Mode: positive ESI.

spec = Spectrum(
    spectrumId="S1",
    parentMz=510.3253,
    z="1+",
    msms={107.086: (381, "C8H11+"), 121.104: 294, 145.102: (333, "C11H13+"), 154.050: (415, "C7H8NO3+"), 161.134: 459, 175.151: (397, "C10H23S+"), 191.145: 344, 201.164: (326, "C15H21+"), 215.181: (456, "C13H27S+"), 225.167: (379, "C14H25S+"), 227.181: 312, 229.158: (340, "C16H21O+"), 229.197: (504, "C14H29S+"), 236.093: 540, 321.259: (431, "C21H37S+"), 339.271: (611, "C21H39OS+"), 492.316: (999, "C28H46NO4S+ loss of H2O"), 493.313: 397}
)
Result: Ion formula C28H48NO5S+; adduct and structure open. Class: Steroids and steroid derivatives. Estimated probability 0.95. RT 527 s.

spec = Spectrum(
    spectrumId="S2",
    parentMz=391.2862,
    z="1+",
    msms={121.027: 54, 131.090: 69, 138.982: 62, 143.004: 56, 149.024: (999, "C8H5O3+"), 150.027: 164, 151.112: (61, "C10H15O+"), 166.052: 54, 167.037: 116, 167.994: 57, 184.983: 57, 205.165: 63, 251.109: 55, 283.850: 65, 289.223: 66, 311.133: 60, 389.311: 146, 389.348: 63}
)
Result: Ion formula C24H39O4+; adduct and structure open. Class: Benzene and substituted derivatives. Estimated probability 0.98. RT 812 s.

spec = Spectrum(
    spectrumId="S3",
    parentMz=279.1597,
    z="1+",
    msms={58.986: 84, 112.046: 105, 117.952: 87, 121.024: 84, 123.102: 95, 135.034: 90, 135.116: (135, "C10H15+"), 136.122: 105, 137.042: 93, 143.959: 92, 145.015: 107, 149.024: (999, "C8H5O3+"), 150.027: 93, 169.948: 87, 225.173: 90, 230.872: 101, 240.125: 92, 277.262: 174}
)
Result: Ion formula C16H23O4+; adduct and structure open. Class: Benzene and substituted derivatives. Estimated probability 0.96. RT 809 s.

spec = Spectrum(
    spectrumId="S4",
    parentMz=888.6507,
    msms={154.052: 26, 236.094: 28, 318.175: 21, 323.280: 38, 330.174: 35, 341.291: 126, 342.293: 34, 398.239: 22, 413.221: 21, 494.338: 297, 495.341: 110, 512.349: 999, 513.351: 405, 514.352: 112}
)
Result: No annotation. RT 598 s.

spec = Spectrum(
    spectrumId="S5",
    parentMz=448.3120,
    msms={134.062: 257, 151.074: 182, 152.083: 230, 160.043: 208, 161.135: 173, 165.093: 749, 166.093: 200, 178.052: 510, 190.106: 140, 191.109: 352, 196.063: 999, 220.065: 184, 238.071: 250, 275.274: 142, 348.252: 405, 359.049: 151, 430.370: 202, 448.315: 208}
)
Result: No confident match or formula. RT 657 s.

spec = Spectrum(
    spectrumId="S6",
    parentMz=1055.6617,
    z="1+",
    msms={321.260: 21, 339.270: (85, "C24H35O+"), 340.273: 27, 492.315: (999, "C24H46NO9+"), 493.318: 314, 494.319: 58, 510.325: (398, "C24H48NO10+"), 511.328: 127, 512.330: 26, 528.336: 401, 529.339: 129, 530.341: 25}
)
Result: Ion formula C62H91N2O12+; adduct and structure open. Estimated probability 0.92. RT 526 s.

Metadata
Sample origin: Homo sapiens
Instrument: maXis
Study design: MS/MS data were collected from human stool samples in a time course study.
Sample metadata: material: stool; method: maXis instrument, MS/MS
Study: Human Stool Study from Human Stool
